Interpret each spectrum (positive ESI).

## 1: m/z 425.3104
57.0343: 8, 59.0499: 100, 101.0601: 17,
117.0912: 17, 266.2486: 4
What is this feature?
C21H44O8, seen as [M+H]+. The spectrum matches PPG (7), CC(O)COC(C)COC(C)COC(C)COC(C)COC(C)COC(C)CO (MSI level 2). Compound class: Organic oxygen compounds / Organooxygen compounds. Retention 564 s.

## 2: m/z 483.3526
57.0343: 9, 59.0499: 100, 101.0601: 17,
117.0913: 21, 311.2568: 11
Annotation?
[M+H]+ of PPG (8) (C24H50O9); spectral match. CC(O)COC(C)COC(C)COC(C)COC(C)COC(C)COC(C)COC(C)CO. Retention 550 s.

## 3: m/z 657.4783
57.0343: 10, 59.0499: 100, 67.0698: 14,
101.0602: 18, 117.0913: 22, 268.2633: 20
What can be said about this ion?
Best structure, with high confidence: PPG (11), CC(O)COC(C)COC(C)COC(C)COC(C)COC(C)COC(C)COC(C)COC(C)COC(C)COC(C)CO (C33H68O12, [M+H]+). Class: Organooxygen compounds. Retention 569 s.
Chance of each structure for C33H68O12 [M+H]+: PPG (11), CC(O)COC(C)COC(C)COC(C)COC(C)COC(C)COC(C)COC(C)COC(C)COC(C)COC(C)CO, p=0.92; not listed, p=0.08

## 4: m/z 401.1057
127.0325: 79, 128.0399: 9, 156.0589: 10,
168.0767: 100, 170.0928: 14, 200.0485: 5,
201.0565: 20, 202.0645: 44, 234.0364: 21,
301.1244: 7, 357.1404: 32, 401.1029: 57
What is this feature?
Likely formula C14H20N6O4S2 ([M+H]+, ion C14H21N6O4S2+). Class: Carboxylic acids and derivatives. Retention 559 s.
Chance of each structure for C14H20N6O4S2 [M+H]+: ovothiol A disulfide, Cn1cnc(SSc2ncn(C)c2CC(N)C(=O)O)c1CC(N)C(=O)O, p=0.44; Cn1cnc(CC(N)C(=O)O)c1SSc1c(CC(N)C(=O)O)ncn1C, p=0.14; not listed, p=0.42

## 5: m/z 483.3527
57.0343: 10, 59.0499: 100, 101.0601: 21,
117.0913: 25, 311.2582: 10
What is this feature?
[M+H]+ of PPG (8) (C24H50O9); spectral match. CC(O)COC(C)COC(C)COC(C)COC(C)COC(C)COC(C)COC(C)CO. Class: Organic oxygen compounds / Organooxygen compounds. Retention 556 s.

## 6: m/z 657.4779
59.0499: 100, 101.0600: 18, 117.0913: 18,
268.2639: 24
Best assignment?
Best structure, with high confidence: PPG (11), CC(O)COC(C)COC(C)COC(C)COC(C)COC(C)COC(C)COC(C)COC(C)COC(C)COC(C)CO (C33H68O12, [M+H]+). Class: Organooxygen compounds. Retention 552 s.
Chance of each structure for C33H68O12 [M+H]+: PPG (11), CC(O)COC(C)COC(C)COC(C)COC(C)COC(C)COC(C)COC(C)COC(C)COC(C)COC(C)CO, p=0.92; not listed, p=0.08

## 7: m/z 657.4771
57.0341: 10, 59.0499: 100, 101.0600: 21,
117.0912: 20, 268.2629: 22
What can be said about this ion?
Best structure, with high confidence: PPG (11), CC(O)COC(C)COC(C)COC(C)COC(C)COC(C)COC(C)COC(C)COC(C)COC(C)COC(C)CO (C33H68O12, [M+H]+). Retention 575 s.
Chance of each structure for C33H68O12 [M+H]+: PPG (11), CC(O)COC(C)COC(C)COC(C)COC(C)COC(C)COC(C)COC(C)COC(C)COC(C)COC(C)CO, p=0.92; not listed, p=0.08

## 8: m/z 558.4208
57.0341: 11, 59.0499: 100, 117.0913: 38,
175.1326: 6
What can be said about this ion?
PPG (9), CC(O)COC(C)COC(C)COC(C)COC(C)COC(C)COC(C)COC(C)COC(C)CO or a close isomer (C27H56O10, [M+NH4]+). Class: Organooxygen compounds. Retention 572 s.
Chance of each structure for C27H56O10 [M+NH4]+: PPG (9), CC(O)COC(C)COC(C)COC(C)COC(C)COC(C)COC(C)COC(C)COC(C)CO, p=0.48; not listed, p=0.52

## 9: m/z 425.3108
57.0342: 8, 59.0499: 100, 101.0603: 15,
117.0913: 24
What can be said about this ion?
[M+H]+ of PPG (7) (C21H44O8); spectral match. CC(O)COC(C)COC(C)COC(C)COC(C)COC(C)COC(C)CO. Belongs to Organooxygen compounds. Retention 547 s.

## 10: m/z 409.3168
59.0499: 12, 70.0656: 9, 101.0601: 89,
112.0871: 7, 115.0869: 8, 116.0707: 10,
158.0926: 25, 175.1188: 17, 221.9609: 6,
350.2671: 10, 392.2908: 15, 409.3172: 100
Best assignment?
Likely formula C22H40N4O3 ([M+H]+, ion C22H41N4O3+). Retention 560 s.

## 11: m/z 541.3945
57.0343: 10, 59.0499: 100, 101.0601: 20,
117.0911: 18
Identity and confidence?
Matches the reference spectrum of PPG (9). Formula C27H56O10, ion [M+H]+, structure CC(O)COC(C)COC(C)COC(C)COC(C)COC(C)COC(C)COC(C)COC(C)CO. (Organic oxygen compounds > Organooxygen compounds). Retention 577 s.

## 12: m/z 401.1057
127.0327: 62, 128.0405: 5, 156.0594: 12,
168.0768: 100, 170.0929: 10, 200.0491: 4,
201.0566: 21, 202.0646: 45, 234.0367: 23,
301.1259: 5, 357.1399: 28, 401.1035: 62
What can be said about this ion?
Likely formula C14H20N6O4S2 ([M+H]+, ion C14H21N6O4S2+). Class: Carboxylic acids and derivatives. Retention 565 s.
Chance of each structure for C14H20N6O4S2 [M+H]+: ovothiol A disulfide, Cn1cnc(SSc2ncn(C)c2CC(N)C(=O)O)c1CC(N)C(=O)O, p=0.44; Cn1cnc(CC(N)C(=O)O)c1SSc1c(CC(N)C(=O)O)ncn1C, p=0.14; not listed, p=0.42

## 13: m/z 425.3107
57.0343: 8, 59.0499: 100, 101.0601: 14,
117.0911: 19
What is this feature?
[M+H]+, C21H44O8, CC(O)COC(C)COC(C)COC(C)COC(C)COC(C)COC(C)CO, PPG (7) [level 2]. Class: Organic oxygen compounds > Organooxygen compounds. Retention 570 s.

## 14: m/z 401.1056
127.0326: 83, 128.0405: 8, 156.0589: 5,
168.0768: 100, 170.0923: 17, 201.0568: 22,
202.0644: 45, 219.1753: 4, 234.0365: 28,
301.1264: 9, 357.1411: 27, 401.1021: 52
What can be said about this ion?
Likely formula C14H20N6O4S2 ([M+H]+, ion C14H21N6O4S2+). Retention 570 s.
Chance of each structure for C14H20N6O4S2 [M+H]+: ovothiol A disulfide, Cn1cnc(SSc2ncn(C)c2CC(N)C(=O)O)c1CC(N)C(=O)O, p=0.44; Cn1cnc(CC(N)C(=O)O)c1SSc1c(CC(N)C(=O)O)ncn1C, p=0.14; not listed, p=0.42

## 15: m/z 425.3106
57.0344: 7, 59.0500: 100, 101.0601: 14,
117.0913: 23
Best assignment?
[M+H]+, C21H44O8, CC(O)COC(C)COC(C)COC(C)COC(C)COC(C)COC(C)CO, PPG (7) [level 2]. Retention 552 s.

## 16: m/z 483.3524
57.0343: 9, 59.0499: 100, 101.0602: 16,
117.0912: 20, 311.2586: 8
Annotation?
[M+H]+, C24H50O9, CC(O)COC(C)COC(C)COC(C)COC(C)COC(C)COC(C)COC(C)CO, PPG (8) [level 2]. (Organooxygen compounds). Retention 568 s.

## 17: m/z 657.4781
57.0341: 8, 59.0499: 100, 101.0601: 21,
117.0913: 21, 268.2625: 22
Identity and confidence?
Best structure, with high confidence: PPG (11), CC(O)COC(C)COC(C)COC(C)COC(C)COC(C)COC(C)COC(C)COC(C)COC(C)COC(C)CO (C33H68O12, [M+H]+). Class: Organooxygen compounds. Retention 546 s.
Chance of each structure for C33H68O12 [M+H]+: PPG (11), CC(O)COC(C)COC(C)COC(C)COC(C)COC(C)COC(C)COC(C)COC(C)COC(C)COC(C)CO, p=0.92; not listed, p=0.08

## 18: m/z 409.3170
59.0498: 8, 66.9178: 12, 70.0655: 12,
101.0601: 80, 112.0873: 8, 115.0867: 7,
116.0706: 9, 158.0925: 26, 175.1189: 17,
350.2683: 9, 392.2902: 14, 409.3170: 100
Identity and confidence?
Likely formula C22H40N4O3 ([M+H]+, ion C22H41N4O3+). Class: Carboxylic acids and derivatives. Retention 555 s.

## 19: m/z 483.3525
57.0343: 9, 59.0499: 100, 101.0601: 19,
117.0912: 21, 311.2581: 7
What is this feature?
PPG (8), C24H50O9, [M+H]+, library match (level 2). SMILES CC(O)COC(C)COC(C)COC(C)COC(C)COC(C)COC(C)COC(C)CO. Class: Organooxygen compounds. Retention 575 s.

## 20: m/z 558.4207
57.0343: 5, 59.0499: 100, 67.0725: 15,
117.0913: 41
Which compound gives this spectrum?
PPG (9), CC(O)COC(C)COC(C)COC(C)COC(C)COC(C)COC(C)COC(C)COC(C)CO or a close isomer (C27H56O10, [M+NH4]+). Class: Organooxygen compounds. Retention 555 s.
Chance of each structure for C27H56O10 [M+NH4]+: PPG (9), CC(O)COC(C)COC(C)COC(C)COC(C)COC(C)COC(C)COC(C)COC(C)CO, p=0.48; not listed, p=0.52

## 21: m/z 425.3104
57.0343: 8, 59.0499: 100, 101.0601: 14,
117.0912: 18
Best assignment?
[M+H]+ of PPG (7) (C21H44O8); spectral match. C(OC(C)COC(C)COC(C)COC(C)COC(C)COC(C)CO)C(C)O. Retention 575 s.

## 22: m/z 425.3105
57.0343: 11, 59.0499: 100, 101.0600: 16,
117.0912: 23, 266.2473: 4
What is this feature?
Level 2: PPG (7) | C21H44O8 | [M+H]+ | C(C)(O)COC(C)COC(C)COC(C)COC(C)COC(C)COC(C)CO. Retention 559 s.

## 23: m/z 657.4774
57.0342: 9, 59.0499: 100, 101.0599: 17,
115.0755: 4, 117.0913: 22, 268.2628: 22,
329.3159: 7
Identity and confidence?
Best structure, with high confidence: PPG (11), CC(O)COC(C)COC(C)COC(C)COC(C)COC(C)COC(C)COC(C)COC(C)COC(C)COC(C)CO (C33H68O12, [M+H]+). Class: Organooxygen compounds. Retention 563 s.
Chance of each structure for C33H68O12 [M+H]+: PPG (11), CC(O)COC(C)COC(C)COC(C)COC(C)COC(C)COC(C)COC(C)COC(C)COC(C)COC(C)CO, p=0.91; not listed, p=0.09

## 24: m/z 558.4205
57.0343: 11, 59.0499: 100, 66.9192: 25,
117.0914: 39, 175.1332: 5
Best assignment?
PPG (9), CC(O)COC(C)COC(C)COC(C)COC(C)COC(C)COC(C)COC(C)COC(C)CO or a close isomer (C27H56O10, [M+NH4]+). Class: Organooxygen compounds. Retention 561 s.
Chance of each structure for C27H56O10 [M+NH4]+: PPG (9), CC(O)COC(C)COC(C)COC(C)COC(C)COC(C)COC(C)COC(C)COC(C)CO, p=0.48; not listed, p=0.52

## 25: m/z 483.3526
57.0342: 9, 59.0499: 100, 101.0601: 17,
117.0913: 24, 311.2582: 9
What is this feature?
Level 2: PPG (8) | C24H50O9 | [M+H]+ | CC(COC(C)COC(C)COC(C)COC(C)COC(C)COC(C)CO)OCC(C)O. Retention 562 s.

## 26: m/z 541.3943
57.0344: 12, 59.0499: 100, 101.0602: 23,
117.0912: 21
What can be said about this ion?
C27H56O10, seen as [M+H]+. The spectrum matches PPG (9), CC(O)COC(C)COC(C)COC(C)COC(C)COC(C)COC(C)COC(C)COC(C)CO (MSI level 2). Retention 572 s.

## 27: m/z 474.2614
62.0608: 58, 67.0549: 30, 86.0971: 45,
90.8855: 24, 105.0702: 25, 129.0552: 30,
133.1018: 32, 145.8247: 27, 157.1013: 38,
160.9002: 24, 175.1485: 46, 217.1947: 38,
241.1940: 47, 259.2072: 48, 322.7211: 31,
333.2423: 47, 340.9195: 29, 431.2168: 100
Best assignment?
Lipid: LPE 18:4 (C23H40NO7P, [M+H]+). Retention 561 s.

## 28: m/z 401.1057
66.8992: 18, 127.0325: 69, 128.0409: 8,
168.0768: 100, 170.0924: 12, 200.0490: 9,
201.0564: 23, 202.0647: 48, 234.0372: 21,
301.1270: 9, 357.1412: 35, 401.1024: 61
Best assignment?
Likely formula C14H20N6O4S2 ([M+H]+, ion C14H21N6O4S2+). Class: Carboxylic acids and derivatives. Retention 576 s.
Chance of each structure for C14H20N6O4S2 [M+H]+: ovothiol A disulfide, Cn1cnc(SSc2ncn(C)c2CC(N)C(=O)O)c1CC(N)C(=O)O, p=0.44; Cn1cnc(CC(N)C(=O)O)c1SSc1c(CC(N)C(=O)O)ncn1C, p=0.14; not listed, p=0.42

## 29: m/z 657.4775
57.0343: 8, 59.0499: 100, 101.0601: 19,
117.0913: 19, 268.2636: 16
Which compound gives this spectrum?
Best structure, with high confidence: PPG (11), CC(O)COC(C)COC(C)COC(C)COC(C)COC(C)COC(C)COC(C)COC(C)COC(C)COC(C)CO (C33H68O12, [M+H]+). Class: Organooxygen compounds. Retention 557 s.
Chance of each structure for C33H68O12 [M+H]+: PPG (11), CC(O)COC(C)COC(C)COC(C)COC(C)COC(C)COC(C)COC(C)COC(C)COC(C)COC(C)CO, p=0.92; not listed, p=0.08

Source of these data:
Organism: Bathymodiolus puteoserpentis
Mass spectrometer: Q Exactive
Preparation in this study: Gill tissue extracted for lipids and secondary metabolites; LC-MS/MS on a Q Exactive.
Material: gill tissue
Data set: Bathymodiolus comp
